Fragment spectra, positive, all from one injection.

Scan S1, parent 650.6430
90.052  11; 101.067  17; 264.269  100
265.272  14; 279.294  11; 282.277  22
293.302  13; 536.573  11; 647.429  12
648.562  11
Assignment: Level 3: Cer 18:1;O2/24:0 | C42H83NO3 | [M+H]+. RT 658 s.
Peak assignments: 536.573 C36H74NO+ (C6H10O2 lost); 282.277 C18H36NO+; 264.269 C18H34N+

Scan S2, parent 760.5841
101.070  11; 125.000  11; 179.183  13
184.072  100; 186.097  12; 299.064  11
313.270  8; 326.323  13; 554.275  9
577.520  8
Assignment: PC 34:1, C42H82NO8P, [M+H]+; phosphatidylcholine by its class-specific fragments. Only the total of carbons and double bonds is known. RT 778 s.
Peak assignments: 577.520 C37H69O4+ (C5H14NO4P lost); 184.072 C5H15NO4P+; 125.000 C2H6O4P+

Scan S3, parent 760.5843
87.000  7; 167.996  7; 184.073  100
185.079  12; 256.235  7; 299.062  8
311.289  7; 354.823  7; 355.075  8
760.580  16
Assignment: C42H83NO8P+; most likely C42H82NO8P as [M+H]+. No structure assigned. Likely class: Glycerophospholipids. RT 712 s.
Peak assignments: 760.580 C42H83NO8P+ precursor; 184.073 C5H15NO4P+

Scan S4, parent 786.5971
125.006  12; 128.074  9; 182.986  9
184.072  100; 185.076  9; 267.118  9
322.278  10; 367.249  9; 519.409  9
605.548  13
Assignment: Lipid: PC 36:2 (C44H84NO8P, [M+H]+). RT 422 s.
Peak assignments: 605.548 C39H73O4+ (C5H12NO4P lost); 367.249 C21H35O5+; 267.118 C21H15+; 184.072 C9H12O4+•

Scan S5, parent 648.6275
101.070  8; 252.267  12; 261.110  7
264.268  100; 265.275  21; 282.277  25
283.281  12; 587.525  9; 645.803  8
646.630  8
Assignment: Cer 18:1;O2/24:1, C42H81NO3, [M+H]+; ceramide by its class-specific fragments. RT 739 s.
Peak assignments: 282.277 C18H36NO+; 264.268 C18H34N+; 252.267 C17H34N+

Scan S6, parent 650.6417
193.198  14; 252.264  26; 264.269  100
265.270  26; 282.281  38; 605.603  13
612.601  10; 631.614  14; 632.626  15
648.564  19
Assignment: [M+H]+ of Cer 18:1;O2/24:0, C42H83NO3 (rule-based lipid annotation). RT 725 s.
Peak assignments: 282.281 C18H36NO+; 264.269 C18H34N+

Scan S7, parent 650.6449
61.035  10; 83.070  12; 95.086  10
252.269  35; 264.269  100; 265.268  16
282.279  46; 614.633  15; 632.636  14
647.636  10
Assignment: [M+H]+ of Cer 18:1;O2/24:0, C42H83NO3 (rule-based lipid annotation). RT 722 s.
Peak assignments: 632.636 C42H82NO2+ (H2O lost); 282.279 C18H36NO+; 264.269 C18H34N+; 252.269 C17H34N+; 95.086 C7H11+

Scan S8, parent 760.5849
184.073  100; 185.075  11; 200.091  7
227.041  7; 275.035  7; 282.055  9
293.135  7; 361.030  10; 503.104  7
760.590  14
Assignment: PC 34:1, C42H82NO8P, [M+H]+; phosphatidylcholine by its class-specific fragments. Only the total of carbons and double bonds is known. RT 715 s.
Peak assignments: 760.590 C42H83NO8P+ precursor; 200.091 C9H14NO4+; 184.073 C5H15NO4P+

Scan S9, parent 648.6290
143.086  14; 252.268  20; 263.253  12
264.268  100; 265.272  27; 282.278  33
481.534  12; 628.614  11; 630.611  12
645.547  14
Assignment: Cer 18:1;O2/24:1, C42H81NO3, [M+H]+; ceramide by its class-specific fragments. RT 761 s.
Peak assignments: 481.534 C33H69O+ (C9H13NO2 lost); 282.278 C18H36NO+; 264.268 C18H34N+; 252.268 C17H34N+; 143.086 C11H11+

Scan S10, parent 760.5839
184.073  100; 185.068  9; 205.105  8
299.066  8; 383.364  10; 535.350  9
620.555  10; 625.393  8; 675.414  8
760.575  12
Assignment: PC 34:1, C42H82NO8P, [M+H]+; phosphatidylcholine by its class-specific fragments. RT 763 s.
Peak assignments: 383.364 C28H47+; 299.066 C13H16O6P+; 184.073 C5H15NO4P+

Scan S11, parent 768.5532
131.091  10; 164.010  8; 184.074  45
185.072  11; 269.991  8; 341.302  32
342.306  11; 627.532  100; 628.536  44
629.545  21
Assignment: The ion is C43H79NO8P+. Likely class: Glycerophospholipids. RT 588 s.
Peak assignments: 627.532 C41H71O4+ (C2H8NO4P lost); 341.302 C21H41O3+; 184.074 C12H10NO+; 164.010 C4H7NO4P+

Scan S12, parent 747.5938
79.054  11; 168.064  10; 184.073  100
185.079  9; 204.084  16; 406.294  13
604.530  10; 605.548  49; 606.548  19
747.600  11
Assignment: No confident match or formula. RT 501 s.

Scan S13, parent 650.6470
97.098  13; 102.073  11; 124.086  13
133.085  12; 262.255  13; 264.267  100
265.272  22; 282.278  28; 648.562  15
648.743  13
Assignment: Head-group and chain ions give ceramide: Cer 18:1;O2/24:0, C42H83NO3, [M+H]+. RT 686 s.
Peak assignments: 282.278 C18H36NO+; 264.267 C18H34N+

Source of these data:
Species named by the depositors: Pseudomonas aeruginosa group
Instrument: maXis
Study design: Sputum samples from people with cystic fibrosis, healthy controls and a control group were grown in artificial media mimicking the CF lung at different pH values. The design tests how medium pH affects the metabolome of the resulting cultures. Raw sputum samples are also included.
Run details: setting: pH 8.5; material: sputum culture in artificial CF medium
Study: WinCF pH Experiments
Keywords: cystic fibrosis
